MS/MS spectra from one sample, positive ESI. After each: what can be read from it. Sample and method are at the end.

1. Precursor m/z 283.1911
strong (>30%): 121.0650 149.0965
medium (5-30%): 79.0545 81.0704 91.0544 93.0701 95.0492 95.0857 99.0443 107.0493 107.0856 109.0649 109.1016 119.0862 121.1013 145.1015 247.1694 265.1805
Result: Composition C16H27O4+; not identified further. (p = 1.00). RT 296 s.
Peak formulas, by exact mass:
  265.1805 = C16H25O3+ (H2O lost)
  247.1694 = C16H23O2+ (2 H2O lost)
  149.0965 = C10H13O+
  145.1015 = C11H13+
  121.0650 = C8H9O+
  119.0862 = C9H11+
  109.1016 = C8H13+
  109.0649 = C7H9O+
  107.0856 = C8H11+
  107.0493 = C7H7O+
  99.0443 = C5H7O2+
  95.0857 = C7H11+
  95.0492 = C6H7O+
  93.0701 = C7H9+
  91.0544 = C7H7+
  81.0704 = C6H9+
  79.0545 = C6H7+

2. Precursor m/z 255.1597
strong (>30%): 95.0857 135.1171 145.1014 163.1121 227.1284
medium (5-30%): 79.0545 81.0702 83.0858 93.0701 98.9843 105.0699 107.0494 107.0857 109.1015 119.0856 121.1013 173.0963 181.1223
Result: C14H23O4+; most likely C14H22O4 as [M+H]+. No structure assigned. (p = 0.98). RT 298 s.
Peak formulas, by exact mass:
  227.1284 = C12H19O4+ (C2H4 lost)
  181.1223 = C11H17O2+ (C3H6O2 lost)
  173.0963 = C12H13O+ (C2H10O3 lost)
  163.1121 = C11H15O+ (C3H8O3 lost)
  145.1014 = C11H13+
  135.1171 = C10H15+
  119.0856 = C9H11+
  109.1015 = C8H13+
  107.0857 = C8H11+
  107.0494 = C7H7O+
  105.0699 = C8H9+
  95.0857 = C7H11+
  93.0701 = C7H9+
  83.0858 = C6H11+
  81.0702 = C6H9+
  79.0545 = C6H7+

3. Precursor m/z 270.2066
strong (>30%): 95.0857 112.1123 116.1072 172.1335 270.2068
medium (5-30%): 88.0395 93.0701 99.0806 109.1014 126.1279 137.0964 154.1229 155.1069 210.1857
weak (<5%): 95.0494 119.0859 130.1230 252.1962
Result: Composition C15H28NO3+; not identified further. Class: Fatty Acyls. (p = 1.00). RT 300 s.
Peak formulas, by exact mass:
  270.2068 = C15H28NO3+ (precursor)
  210.1857 = C13H24NO+ (C2H4O2 lost)
  172.1335 = C9H18NO2+ (C6H10O lost)
  155.1069 = C9H15O2+
  154.1229 = C9H16NO+
  137.0964 = C9H13O+
  126.1279 = C8H16N+
  119.0859 = C9H11+
  116.1072 = C6H14NO+
  112.1123 = C7H14N+
  109.1014 = C8H13+
  99.0806 = C6H11O+
  95.0857 = C7H11+
  93.0701 = C7H9+
  88.0395 = C3H6NO2+

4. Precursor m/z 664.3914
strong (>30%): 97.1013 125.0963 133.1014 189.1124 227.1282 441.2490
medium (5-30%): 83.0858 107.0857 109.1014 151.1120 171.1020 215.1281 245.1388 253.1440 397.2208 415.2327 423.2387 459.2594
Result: C32H58NO13+; most likely C32H54O13 as [M+NH4]+. No structure assigned. (p = 0.99). RT 302 s.
Peak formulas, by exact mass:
  459.2594 = C23H39O9+
  441.2490 = C23H37O8+
  415.2327 = C21H35O8+
  253.1440 = C14H21O4+
  245.1388 = C12H21O5+
  227.1282 = C12H19O4+
  215.1281 = C11H19O4+
  189.1124 = C9H17O4+
  171.1020 = C9H15O3+
  151.1120 = C10H15O+
  133.1014 = C10H13+
  109.1014 = C8H13+
  107.0857 = C8H11+
  97.1013 = C7H13+
  83.0858 = C6H11+

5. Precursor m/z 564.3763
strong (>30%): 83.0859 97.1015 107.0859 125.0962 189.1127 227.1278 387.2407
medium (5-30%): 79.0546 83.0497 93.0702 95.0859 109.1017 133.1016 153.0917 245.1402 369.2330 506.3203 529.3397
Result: C28H54NO10+; most likely C28H50O10 as [M+NH4]+. No structure assigned. (p = 0.90). RT 303 s.
Peak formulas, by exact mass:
  529.3397 = C28H49O9+ (H2O + NH3 lost)
  227.1278 = C12H19O4+
  189.1127 = C9H17O4+
  153.0917 = C9H13O2+
  133.1016 = C10H13+
  109.1017 = C8H13+
  107.0859 = C8H11+
  97.1015 = C7H13+
  95.0859 = C7H11+
  93.0702 = C7H9+
  83.0859 = C6H11+
  83.0497 = C5H7O+
  79.0546 = C6H7+

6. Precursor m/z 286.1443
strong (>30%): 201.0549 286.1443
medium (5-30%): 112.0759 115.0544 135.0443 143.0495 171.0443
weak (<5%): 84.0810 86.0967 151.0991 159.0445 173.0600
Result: Piperine, C17H19NO3, [M+H]+, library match (level 2). SMILES O=C(C=CC=Cc1ccc2c(c1)OCO2)N1CCCCC1. Class: Alkaloids and derivatives. RT 304 s.
Peak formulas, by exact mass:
  286.1443 = C17H20NO3+ (precursor)
  201.0549 = C12H9O3+ (piece *C(=O)C=CC=Cc1ccc2c(c1)OCO2)
  173.0600 = C11H9O2+ (piece *C=CC=Cc1ccc2c(c1)OCO2)
  171.0443 = C11H7O2+
  159.0445 = C10H7O2+
  143.0495 = C10H7O+
  135.0443 = C8H7O2+
  115.0544 = C9H7+
  112.0759 = C6H10NO+ (piece *C(=O)N1CCCCC1)
  86.0967 = C5H12N+ (piece *N1CCCCC1)
  84.0810 = C5H10N+ tetrahydropyridinium (piperidine type)

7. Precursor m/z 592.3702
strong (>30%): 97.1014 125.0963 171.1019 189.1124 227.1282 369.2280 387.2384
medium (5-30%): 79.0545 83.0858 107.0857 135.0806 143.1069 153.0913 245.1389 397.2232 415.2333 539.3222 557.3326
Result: C29H54NO11+; most likely C29H50O11 as [M+NH4]+. No structure assigned. (p = 0.99). RT 308 s.
Peak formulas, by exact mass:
  557.3326 = C29H49O10+ (H2O + NH3 lost)
  539.3222 = C29H47O9+ (2 H2O + NH3 lost)
  415.2333 = C21H35O8+
  387.2384 = C20H35O7+
  369.2280 = C20H33O6+
  245.1389 = C12H21O5+
  227.1282 = C12H19O4+
  189.1124 = C9H17O4+
  171.1019 = C9H15O3+
  153.0913 = C9H13O2+
  143.1069 = C8H15O2+
  107.0857 = C8H11+
  97.1014 = C7H13+
  83.0858 = C6H11+
  79.0545 = C6H7+

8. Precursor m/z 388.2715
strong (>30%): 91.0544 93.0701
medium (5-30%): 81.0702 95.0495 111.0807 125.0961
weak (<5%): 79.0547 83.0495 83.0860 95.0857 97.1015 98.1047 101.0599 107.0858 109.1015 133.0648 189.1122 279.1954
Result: Composition C20H38NO6+; not identified further. (p = 0.91). RT 309 s.
Peak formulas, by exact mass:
  111.0807 = C7H11O+
  109.1015 = C8H13+
  101.0599 = C5H9O2+
  97.1015 = C7H13+
  95.0857 = C7H11+
  95.0495 = C6H7O+
  93.0701 = C7H9+
  91.0544 = C7H7+
  83.0860 = C6H11+
  83.0495 = C5H7O+
  81.0702 = C6H9+
  79.0547 = C6H7+

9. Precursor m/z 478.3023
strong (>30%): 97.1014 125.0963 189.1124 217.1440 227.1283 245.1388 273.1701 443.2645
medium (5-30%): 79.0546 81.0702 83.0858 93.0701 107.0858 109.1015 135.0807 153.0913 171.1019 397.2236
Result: C23H44NO9+; most likely C23H40O9 as [M+NH4]+. No structure assigned. Class: Glycerolipids. (p = 0.99). RT 309 s.
Peak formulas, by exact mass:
  443.2645 = C23H39O8+ (H2O + NH3 lost)
  397.2236 = C21H33O7+ (C2H11NO2 lost)
  273.1701 = C14H25O5+
  245.1388 = C12H21O5+
  227.1283 = C12H19O4+
  217.1440 = C11H21O4+
  189.1124 = C9H17O4+
  171.1019 = C9H15O3+
  153.0913 = C9H13O2+
  109.1015 = C8H13+
  107.0858 = C8H11+
  97.1014 = C7H13+
  93.0701 = C7H9+
  83.0858 = C6H11+
  81.0702 = C6H9+
  79.0546 = C6H7+
Ranked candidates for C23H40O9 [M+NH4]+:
  0.08 CCOC(=O)CCCCCCCC(=O)OCC(O)COC(=O)CCCCCCCC(=O)O (in silico)
  0.06 CCOC(=O)CCCCCCCC(=O)OCC(CO)OC(=O)CCCCCCCC(=O)O (in silico)
  0.03 CCOC(=O)CCCCCCCC(=O)OC(CO)COC(=O)CCCCCCCC(=O)O (in silico)
  0.83 not listed

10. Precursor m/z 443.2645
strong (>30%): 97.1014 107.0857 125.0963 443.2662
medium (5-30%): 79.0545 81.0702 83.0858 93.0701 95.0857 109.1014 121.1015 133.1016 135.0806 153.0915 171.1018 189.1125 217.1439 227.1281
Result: Composition C23H39O8+; not identified further. (p = 0.94). RT 310 s.
Peak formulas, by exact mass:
  443.2662 = C23H39O8+ (precursor)
  227.1281 = C12H19O4+
  217.1439 = C11H21O4+
  189.1125 = C9H17O4+
  171.1018 = C9H15O3+
  153.0915 = C9H13O2+
  133.1016 = C10H13+
  109.1014 = C8H13+
  107.0857 = C8H11+
  97.1014 = C7H13+
  95.0857 = C7H11+
  93.0701 = C7H9+
  83.0858 = C6H11+
  81.0702 = C6H9+
  79.0545 = C6H7+

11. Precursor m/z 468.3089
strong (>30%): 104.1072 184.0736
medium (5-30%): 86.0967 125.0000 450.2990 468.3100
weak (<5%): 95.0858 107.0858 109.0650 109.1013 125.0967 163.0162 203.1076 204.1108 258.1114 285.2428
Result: Lipid: LPC 14:0 (C22H46NO7P, [M+H]+). Branching and the place of the chain on the backbone are not determined. RT 315 s.
Peak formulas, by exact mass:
  468.3100 = C22H47NO7P+ (precursor)
  450.2990 = C22H45NO6P+ (H2O lost)
  285.2428 = C17H33O3+
  184.0736 = C5H15NO4P+
  125.0000 = C2H6O4P+
  104.1072 = C5H14NO+
  86.0967 = C5H12N+

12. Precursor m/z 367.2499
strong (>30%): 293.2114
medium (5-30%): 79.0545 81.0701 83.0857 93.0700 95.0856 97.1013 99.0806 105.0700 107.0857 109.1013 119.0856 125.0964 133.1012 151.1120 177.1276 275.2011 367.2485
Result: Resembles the [M+H-H2O]+ spectrum of FA 18:2;O3 (m/z 311.2217); the precursor differs by +C3H4O. (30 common, 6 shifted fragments) Ion formula C21H35O5+. Treat the relationship as a lead only. RT 316 s.
Peak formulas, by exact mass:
  367.2485 = C21H35O5+ (precursor)
  293.2114 = C18H29O3+ (C3H6O2 lost)
  275.2011 = C18H27O2+ (C3H8O3 lost)
  177.1276 = C12H17O+
  151.1120 = C10H15O+
  133.1012 = C10H13+
  119.0856 = C9H11+
  109.1013 = C8H13+
  107.0857 = C8H11+
  105.0700 = C8H9+
  97.1013 = C7H13+
  95.0856 = C7H11+
  93.0700 = C7H9+
  83.0857 = C6H11+
  81.0701 = C6H9+
  79.0545 = C6H7+

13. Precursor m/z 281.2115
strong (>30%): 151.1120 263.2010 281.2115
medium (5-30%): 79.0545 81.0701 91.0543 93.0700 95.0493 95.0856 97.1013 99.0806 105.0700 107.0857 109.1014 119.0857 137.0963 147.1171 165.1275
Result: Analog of FA 18:2;O; mass difference -16.0313, -CH4. 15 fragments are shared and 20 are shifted. Formula C17H28O3, [M+H]+. The link is tentative. RT 318 s.
Peak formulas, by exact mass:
  281.2115 = C17H29O3+ (precursor)
  263.2010 = C17H27O2+ (H2O lost)
  165.1275 = C11H17O+
  151.1120 = C10H15O+
  147.1171 = C11H15+
  137.0963 = C9H13O+
  119.0857 = C9H11+
  109.1014 = C8H13+
  107.0857 = C8H11+
  105.0700 = C8H9+
  99.0806 = C6H11O+
  97.1013 = C7H13+
  95.0856 = C7H11+
  95.0493 = C6H7O+
  93.0700 = C7H9+
  91.0543 = C7H7+
  81.0701 = C6H9+
  79.0545 = C6H7+

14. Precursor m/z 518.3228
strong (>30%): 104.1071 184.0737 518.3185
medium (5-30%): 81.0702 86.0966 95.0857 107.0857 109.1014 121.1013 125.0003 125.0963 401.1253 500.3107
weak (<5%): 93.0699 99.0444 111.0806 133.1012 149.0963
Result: Fragments are those of a lysophosphatidylcholine. Mass fits LPC 18:3, C26H48NO7P, as [M+H]+. The chain is known only by its carbons and double bonds. RT 321 s.
Peak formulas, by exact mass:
  184.0737 = C5H15NO4P+
  149.0963 = C10H13O+
  125.0003 = C2H6O4P+
  111.0806 = C7H11O+
  109.1014 = C8H13+
  107.0857 = C8H11+
  104.1071 = C5H14NO+
  95.0857 = C7H11+
  93.0699 = C7H9+
  86.0966 = C5H12N+
  81.0702 = C6H9+

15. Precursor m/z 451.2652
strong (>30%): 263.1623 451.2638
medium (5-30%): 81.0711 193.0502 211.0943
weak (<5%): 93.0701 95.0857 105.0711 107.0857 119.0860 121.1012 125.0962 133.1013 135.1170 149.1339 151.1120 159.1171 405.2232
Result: Unassigned. RT 322 s.

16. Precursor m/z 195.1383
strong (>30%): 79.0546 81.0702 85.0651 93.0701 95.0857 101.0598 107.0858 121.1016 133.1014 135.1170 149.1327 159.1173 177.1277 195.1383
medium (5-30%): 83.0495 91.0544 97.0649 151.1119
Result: Composition C12H19O2+; not identified further. (p = 1.00). RT 322 s.
Peak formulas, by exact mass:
  195.1383 = C12H19O2+ (precursor)
  177.1277 = C12H17O+ (H2O lost)
  159.1173 = C12H15+ (2 H2O lost)
  151.1119 = C10H15O+ (C2H4O lost)
  149.1327 = C11H17+ (CH2O2 lost)
  135.1170 = C10H15+ (C2H4O2 lost)
  133.1014 = C10H13+ (C2H6O2 lost)
  107.0858 = C8H11+ (C4H8O2 lost)
  101.0598 = C5H9O2+ (C7H10 lost)
  97.0649 = C6H9O+ (C6H10O lost)
  95.0857 = C7H11+
  93.0701 = C7H9+
  91.0544 = C7H7+
  85.0651 = C5H9O+
  83.0495 = C5H7O+
  81.0702 = C6H9+
  79.0546 = C6H7+

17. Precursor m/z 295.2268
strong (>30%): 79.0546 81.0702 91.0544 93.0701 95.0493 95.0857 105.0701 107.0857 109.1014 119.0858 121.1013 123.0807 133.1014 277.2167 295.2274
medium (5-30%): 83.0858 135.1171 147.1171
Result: Composition C18H31O3+; not identified further. (p = 1.00). RT 323 s.
Peak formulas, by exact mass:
  295.2274 = C18H31O3+ (precursor)
  277.2167 = C18H29O2+ (H2O lost)
  147.1171 = C11H15+
  135.1171 = C10H15+
  133.1014 = C10H13+
  119.0858 = C9H11+
  109.1014 = C8H13+
  107.0857 = C8H11+
  105.0701 = C8H9+
  95.0857 = C7H11+
  95.0493 = C6H7O+
  93.0701 = C7H9+
  91.0544 = C7H7+
  83.0858 = C6H11+
  81.0702 = C6H9+
  79.0546 = C6H7+

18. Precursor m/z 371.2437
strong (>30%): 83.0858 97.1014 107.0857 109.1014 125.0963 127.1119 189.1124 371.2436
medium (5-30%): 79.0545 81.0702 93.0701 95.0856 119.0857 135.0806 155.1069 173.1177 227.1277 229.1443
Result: Ion formula probably C20H35O6+. (p = 0.88). RT 328 s.
Peak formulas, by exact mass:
  371.2436 = C20H35O6+ (precursor)
  229.1443 = C12H21O4+
  227.1277 = C12H19O4+
  189.1124 = C9H17O4+
  173.1177 = C9H17O3+
  155.1069 = C9H15O2+
  127.1119 = C8H15O+
  119.0857 = C9H11+
  109.1014 = C8H13+
  107.0857 = C8H11+
  97.1014 = C7H13+
  95.0856 = C7H11+
  93.0701 = C7H9+
  83.0858 = C6H11+
  81.0702 = C6H9+
  79.0545 = C6H7+

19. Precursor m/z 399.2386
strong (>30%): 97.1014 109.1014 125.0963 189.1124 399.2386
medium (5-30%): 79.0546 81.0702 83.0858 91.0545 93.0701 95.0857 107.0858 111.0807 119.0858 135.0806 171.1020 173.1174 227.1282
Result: Composition C21H35O7+; not identified further. May be an in-source fragment. (p = 0.94). RT 329 s.
Peak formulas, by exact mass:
  399.2386 = C21H35O7+ (precursor)
  227.1282 = C12H19O4+
  189.1124 = C9H17O4+
  173.1174 = C9H17O3+
  171.1020 = C9H15O3+
  119.0858 = C9H11+
  111.0807 = C7H11O+
  109.1014 = C8H13+
  107.0858 = C8H11+
  97.1014 = C7H13+
  95.0857 = C7H11+
  93.0701 = C7H9+
  91.0545 = C7H7+
  83.0858 = C6H11+
  81.0702 = C6H9+
  79.0546 = C6H7+

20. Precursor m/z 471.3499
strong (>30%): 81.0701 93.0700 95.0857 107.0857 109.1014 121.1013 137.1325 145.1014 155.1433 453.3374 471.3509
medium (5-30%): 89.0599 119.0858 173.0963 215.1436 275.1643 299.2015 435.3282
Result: No confident match or formula. RT 332 s.

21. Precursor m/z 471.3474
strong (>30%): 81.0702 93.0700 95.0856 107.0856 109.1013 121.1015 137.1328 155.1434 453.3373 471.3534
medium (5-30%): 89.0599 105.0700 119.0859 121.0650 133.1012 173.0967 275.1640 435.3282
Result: No confident match or formula. RT 332 s.

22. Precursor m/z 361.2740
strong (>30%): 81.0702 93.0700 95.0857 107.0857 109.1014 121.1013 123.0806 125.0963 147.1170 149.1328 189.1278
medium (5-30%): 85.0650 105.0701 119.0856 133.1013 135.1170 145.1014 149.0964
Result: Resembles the [M+H]+ spectrum of FA 18:4 ethyl ester (m/z 305.2475); the precursor differs by +C3H4O. (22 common, 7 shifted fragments) Ion C23H37O3+, neutral C23H36O3. Treat the relationship as a lead only. RT 333 s.
Peak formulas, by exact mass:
  189.1278 = C13H17O+
  149.1328 = C11H17+
  149.0964 = C10H13O+
  147.1170 = C11H15+
  145.1014 = C11H13+
  135.1170 = C10H15+
  133.1013 = C10H13+
  119.0856 = C9H11+
  109.1014 = C8H13+
  107.0857 = C8H11+
  105.0701 = C8H9+
  95.0857 = C7H11+
  93.0700 = C7H9+
  85.0650 = C5H9O+
  81.0702 = C6H9+

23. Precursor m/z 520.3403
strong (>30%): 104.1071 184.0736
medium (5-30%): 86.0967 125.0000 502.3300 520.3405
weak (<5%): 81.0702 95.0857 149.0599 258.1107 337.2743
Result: Level 3: LPC 18:2 | C26H50NO7P | [M+H]+. The chain is known only by its carbons and double bonds. RT 336 s.
Peak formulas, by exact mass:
  520.3405 = C26H51NO7P+ (precursor)
  502.3300 = C26H49NO6P+ (H2O lost)
  184.0736 = C5H15NO4P+
  125.0000 = C2H6O4P+
  104.1071 = C5H14NO+
  86.0967 = C5H12N+

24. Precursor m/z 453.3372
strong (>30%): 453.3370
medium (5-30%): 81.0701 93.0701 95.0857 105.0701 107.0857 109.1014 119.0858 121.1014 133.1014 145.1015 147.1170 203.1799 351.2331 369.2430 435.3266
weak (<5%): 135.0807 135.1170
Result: Composition C30H45O3+; not identified further. (p = 1.00). RT 336 s.
Peak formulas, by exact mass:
  453.3370 = C30H45O3+ (precursor)
  435.3266 = C30H43O2+ (H2O lost)
  369.2430 = C24H33O3+ (C6H12 lost)
  351.2331 = C24H31O2+
  203.1799 = C15H23+
  147.1170 = C11H15+
  145.1015 = C11H13+
  135.1170 = C10H15+
  133.1014 = C10H13+
  119.0858 = C9H11+
  109.1014 = C8H13+
  107.0857 = C8H11+
  105.0701 = C8H9+
  95.0857 = C7H11+
  93.0701 = C7H9+
  81.0701 = C6H9+

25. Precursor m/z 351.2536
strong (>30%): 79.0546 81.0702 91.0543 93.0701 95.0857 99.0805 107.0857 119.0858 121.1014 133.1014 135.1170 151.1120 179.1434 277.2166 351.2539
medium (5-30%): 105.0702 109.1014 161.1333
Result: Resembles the [M+H]+ spectrum of FA 18:3;O (m/z 295.2268); the precursor differs by +C3H4O. 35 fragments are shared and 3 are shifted. Ion C21H35O4+, neutral C21H34O4. The scaffold is a hypothesis. RT 339 s.
Peak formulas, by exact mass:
  351.2539 = C21H35O4+ (precursor)
  277.2166 = C18H29O2+ (C3H6O2 lost)
  179.1434 = C12H19O+
  161.1333 = C12H17+
  151.1120 = C10H15O+
  135.1170 = C10H15+
  133.1014 = C10H13+
  119.0858 = C9H11+
  109.1014 = C8H13+
  107.0857 = C8H11+
  105.0702 = C8H9+
  99.0805 = C6H11O+
  95.0857 = C7H11+
  93.0701 = C7H9+
  91.0543 = C7H7+
  81.0702 = C6H9+
  79.0546 = C6H7+

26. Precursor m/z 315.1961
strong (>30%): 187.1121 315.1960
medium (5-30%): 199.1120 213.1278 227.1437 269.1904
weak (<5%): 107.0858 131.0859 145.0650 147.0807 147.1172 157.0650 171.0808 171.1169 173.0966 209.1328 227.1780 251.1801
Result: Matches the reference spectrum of 1,4a-dimethyl-9-oxo-7-propan-2-yl-3,4,10,10a-tetrahydro-2H-phenanthrene-1-carboxylic acid. Formula C20H26O3, ion [M+H]+, structure CC(C)c1ccc2c(c1)C(=O)CC1C(C)(C(=O)O)CCCC21C. Compound class: Lipids and lipid-like molecules / Prenol lipids. RT 340 s.
Peak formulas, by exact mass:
  315.1960 = C20H27O3+ (precursor)
  269.1904 = C19H25O+ (CH2O2 lost)
  251.1801 = C19H23+ (CH2O2 + H2O lost)
  227.1437 = C16H19O+ (C4H8O2 lost)
  213.1278 = C15H17O+
  209.1328 = C16H17+
  199.1120 = C14H15O+
  187.1121 = C13H15O+
  173.0966 = C12H13O+
  171.0808 = C12H11O+
  147.0807 = C10H11O+
  145.0650 = C10H9O+
  131.0859 = C10H11+

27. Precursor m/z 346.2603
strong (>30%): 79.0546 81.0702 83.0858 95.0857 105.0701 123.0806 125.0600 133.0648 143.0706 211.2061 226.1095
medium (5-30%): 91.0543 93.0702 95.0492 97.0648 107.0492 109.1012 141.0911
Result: C18H36NO5+; most likely C18H32O5 as [M+NH4]+. No structure assigned. (p = 0.90). RT 341 s.
Peak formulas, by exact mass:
  211.2061 = C14H27O+
  143.0706 = C7H11O3+
  141.0911 = C8H13O2+
  133.0648 = C9H9O+
  125.0600 = C7H9O2+
  109.1012 = C8H13+
  107.0492 = C7H7O+
  105.0701 = C8H9+
  97.0648 = C6H9O+
  95.0857 = C7H11+
  95.0492 = C6H7O+
  93.0702 = C7H9+
  91.0543 = C7H7+
  83.0858 = C6H11+
  81.0702 = C6H9+
  79.0546 = C6H7+

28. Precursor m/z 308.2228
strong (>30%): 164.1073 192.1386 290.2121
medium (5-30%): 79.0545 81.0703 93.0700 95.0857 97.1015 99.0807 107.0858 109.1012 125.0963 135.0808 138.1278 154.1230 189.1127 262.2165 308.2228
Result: C18H30NO3+; most likely C18H29NO3 as [M+H]+. No structure assigned. (p = 0.99). RT 343 s.
Peak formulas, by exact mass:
  308.2228 = C18H30NO3+ (precursor)
  290.2121 = C18H28NO2+ (H2O lost)
  262.2165 = C17H28NO+ (CH2O2 lost)
  192.1386 = C12H18NO+
  164.1073 = C10H14NO+
  154.1230 = C9H16NO+
  138.1278 = C9H16N+
  109.1012 = C8H13+
  107.0858 = C8H11+
  99.0807 = C6H11O+
  97.1015 = C7H13+
  95.0857 = C7H11+
  93.0700 = C7H9+
  81.0703 = C6H9+
  79.0545 = C6H7+
Ranked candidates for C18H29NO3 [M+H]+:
  0.19 CCCCCc1ccc(C(=O)CCCCCCCC(=O)O)[nH]1 (in silico)
  0.81 not listed

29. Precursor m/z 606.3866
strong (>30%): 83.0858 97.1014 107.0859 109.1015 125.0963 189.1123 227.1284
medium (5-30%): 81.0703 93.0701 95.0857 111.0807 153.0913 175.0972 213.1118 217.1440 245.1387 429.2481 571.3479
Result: C30H56NO11+; most likely C30H52O11 as [M+NH4]+. No structure assigned. (p = 0.97). RT 344 s.
Peak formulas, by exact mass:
  571.3479 = C30H51O10+ (H2O + NH3 lost)
  429.2481 = C22H37O8+
  245.1387 = C12H21O5+
  227.1284 = C12H19O4+
  217.1440 = C11H21O4+
  213.1118 = C11H17O4+
  189.1123 = C9H17O4+
  175.0972 = C8H15O4+
  153.0913 = C9H13O2+
  111.0807 = C7H11O+
  109.1015 = C8H13+
  107.0859 = C8H11+
  97.1014 = C7H13+
  95.0857 = C7H11+
  93.0701 = C7H9+
  83.0858 = C6H11+
  81.0703 = C6H9+

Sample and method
Source given for the study: Homo sapiens
Instrument: Q Exactive
Material: surface swab
Setting: house
Extract: ethanol
Project: Homechem LCMS data
Repository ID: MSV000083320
